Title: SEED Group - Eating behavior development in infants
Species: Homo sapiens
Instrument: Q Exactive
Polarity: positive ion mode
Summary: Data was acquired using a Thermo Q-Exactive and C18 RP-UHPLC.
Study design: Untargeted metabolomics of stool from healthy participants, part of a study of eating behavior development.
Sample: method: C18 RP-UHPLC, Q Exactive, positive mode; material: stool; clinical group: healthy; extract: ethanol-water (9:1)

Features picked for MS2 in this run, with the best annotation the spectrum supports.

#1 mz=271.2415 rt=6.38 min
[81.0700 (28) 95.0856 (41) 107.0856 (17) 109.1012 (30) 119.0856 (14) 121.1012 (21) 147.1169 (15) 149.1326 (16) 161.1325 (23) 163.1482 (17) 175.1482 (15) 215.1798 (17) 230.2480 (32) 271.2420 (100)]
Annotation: Fragments: 109.1012 C8H13+, 95.0856 C7H11+. Composition C20H31+; not identified further. Confidence 1.00.

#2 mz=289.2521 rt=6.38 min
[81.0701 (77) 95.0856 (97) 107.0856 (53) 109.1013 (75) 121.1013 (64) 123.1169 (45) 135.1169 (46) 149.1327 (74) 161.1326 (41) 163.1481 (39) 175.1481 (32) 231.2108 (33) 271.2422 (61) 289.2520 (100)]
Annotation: Composition C20H33O+; not identified further. Confidence 1.00.

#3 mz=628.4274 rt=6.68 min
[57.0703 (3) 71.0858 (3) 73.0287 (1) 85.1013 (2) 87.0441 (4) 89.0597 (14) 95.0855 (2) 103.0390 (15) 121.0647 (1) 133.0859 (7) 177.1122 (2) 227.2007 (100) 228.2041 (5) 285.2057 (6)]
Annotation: Main product ions: 285.2057 C16H29O4+, 227.2007 C14H27O2+, 103.0390 C4H7O3+, 89.0597 C4H9O2+. C30H62NO12+; most likely C30H58O12 as [M+NH4]+. No structure assigned. Class: Carboxylic acids and derivatives. Confidence 0.99.
Chance of each structure for C30H58O12 [M+NH4]+: CCCCCCCCCCCC(=O)OCCOCCOCCOCCOCCOCCOCCOCCOCC(=O)O (0.45) | CCCCCCCCCCCC(=O)OCCOC(=O)COCCOCCOCCOCCOCCOCCOCCO (in silico) (0.06) | other (0.49)

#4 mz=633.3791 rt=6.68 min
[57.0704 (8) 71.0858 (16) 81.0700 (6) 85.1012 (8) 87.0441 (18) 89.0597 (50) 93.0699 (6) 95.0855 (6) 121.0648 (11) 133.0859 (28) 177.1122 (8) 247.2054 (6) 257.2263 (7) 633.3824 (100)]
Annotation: C30H58NaO12+; most likely C30H58O12 as [M+Na]+. No structure assigned. This ion alone may not settle the call. Confidence 0.91.

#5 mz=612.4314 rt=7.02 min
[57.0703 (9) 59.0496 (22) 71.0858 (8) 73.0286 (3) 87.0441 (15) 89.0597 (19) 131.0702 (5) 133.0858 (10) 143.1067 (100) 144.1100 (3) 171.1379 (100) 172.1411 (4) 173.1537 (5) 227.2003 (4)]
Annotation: C30H62NO11+; most likely C30H58O11 as [M+NH4]+. No structure assigned. Class: Fatty Acyls. Confidence 0.99.
Chance of each structure for C30H58O11 [M+NH4]+: CCCCCC(=O)OCCOCCOCCOCCOCCOCCOCCOCCOC(=O)C(CC)CCCC (0.23) | CCCCCCCC(=O)OCCOCCOCCOCCOCCOCCOCCOCCOC(=O)CCCCC (0.20) | other (0.57)

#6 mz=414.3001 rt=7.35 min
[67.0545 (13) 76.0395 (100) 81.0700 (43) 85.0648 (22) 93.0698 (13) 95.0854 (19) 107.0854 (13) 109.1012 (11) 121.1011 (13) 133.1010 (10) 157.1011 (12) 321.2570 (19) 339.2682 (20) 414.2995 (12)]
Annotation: Fragments: 339.2682 C24H35O+, 85.0648 C5H9O+, 81.0700 C6H9+, 76.0395 C2H6NO2+. Composition C26H40NO3+; not identified further. Confidence 1.00.

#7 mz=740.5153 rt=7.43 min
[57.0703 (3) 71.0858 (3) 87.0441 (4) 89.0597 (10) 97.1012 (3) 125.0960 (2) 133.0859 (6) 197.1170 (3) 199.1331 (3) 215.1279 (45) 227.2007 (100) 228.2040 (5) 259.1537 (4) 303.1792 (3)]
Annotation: Fragments: 227.2007 C14H27O2+, 215.1279 C11H19O4+, 89.0597 C4H9O2+. C37H74NO13+; most likely C37H70O13 as [M+NH4]+. No structure assigned. Confidence 0.93.
Chance of each structure for C37H70O13 [M+NH4]+: CCCCCCCCCCCC(=O)OCCOCCOCCOCCOCCOCCOCCOCCOC(=O)CCCCCCCC(=O)O (in silico) (0.15) | C#CCOCCOCCOCCOCCOCCOCCOCCOCCOCCOCCOCCOC(=O)CCCCCCCCCCC (0.03) | other (0.82)

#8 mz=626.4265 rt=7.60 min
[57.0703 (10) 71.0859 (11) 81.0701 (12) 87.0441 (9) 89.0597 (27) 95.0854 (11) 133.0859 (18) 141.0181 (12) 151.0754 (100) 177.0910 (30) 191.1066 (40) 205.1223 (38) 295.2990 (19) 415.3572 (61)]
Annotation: Main product ions: 415.3572 C28H47O2+, 151.0754 C9H11O2+. C34H60NO9+; most likely C34H56O9 as [M+NH4]+. No structure assigned. Confidence 0.99.

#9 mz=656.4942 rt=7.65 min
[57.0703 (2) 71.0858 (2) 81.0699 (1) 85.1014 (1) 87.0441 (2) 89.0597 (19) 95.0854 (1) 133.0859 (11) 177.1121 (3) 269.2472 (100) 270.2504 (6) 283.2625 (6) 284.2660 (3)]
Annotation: C33H70NO11+; most likely C33H66O11 as [M+NH4]+. No structure assigned. Confidence 0.91.
Chance of each structure for C33H66O11 [M+NH4]+: CCCCCCCCCCCCCCC(=O)OCCOCCOCCOCCOCCOCCOCCOCCOCCO (in silico) (0.16) | CC(C)CCCCCCCCCCCC(=O)OCCOCCOCCOCCOCCOCCOCCOCCOCCO (in silico) (0.03) | other (0.81)

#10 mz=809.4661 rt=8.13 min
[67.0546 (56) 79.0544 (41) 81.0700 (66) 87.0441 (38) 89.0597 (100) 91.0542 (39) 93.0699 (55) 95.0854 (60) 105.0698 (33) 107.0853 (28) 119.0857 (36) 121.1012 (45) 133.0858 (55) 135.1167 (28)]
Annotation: Main product ions: 89.0597 C4H9O2+, 81.0700 C6H9+. C43H69O14+ fits the precursor and fragments; [M+H]+ of C43H68O14. Structure not assigned.

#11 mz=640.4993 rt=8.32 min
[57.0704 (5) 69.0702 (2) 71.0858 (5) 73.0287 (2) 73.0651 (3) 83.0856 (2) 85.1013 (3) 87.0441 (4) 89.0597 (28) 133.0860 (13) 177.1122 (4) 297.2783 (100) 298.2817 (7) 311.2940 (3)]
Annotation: Assigned ions: 297.2783 C19H37O2+, 177.1122 C8H17O4+, 89.0597 C4H9O2+, 87.0441 C4H7O2+, 71.0858 C5H11+, 57.0704 C4H9+. C33H70NO10+; most likely C33H66O10 as [M+NH4]+. No structure assigned. Confidence 0.95.
Chance of each structure for C33H66O10 [M+NH4]+: CCCCCCCCCCCCCCCCC(=O)OCCOCCOCCOCCOCCOCCOCCOCCO (in silico) (0.19) | other (0.81)

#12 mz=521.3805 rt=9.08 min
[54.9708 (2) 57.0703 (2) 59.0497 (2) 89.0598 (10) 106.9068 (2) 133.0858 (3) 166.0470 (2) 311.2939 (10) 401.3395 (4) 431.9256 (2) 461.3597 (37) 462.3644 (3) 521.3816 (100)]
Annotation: Main product ions: 461.3597 C27H50NaO4+, 311.2939 C20H39O2+, 59.0497 C3H7O+, 57.0703 C4H9+. C29H54NaO6+; most likely C29H54O6 as [M+Na]+. No structure assigned. Confidence 0.95.
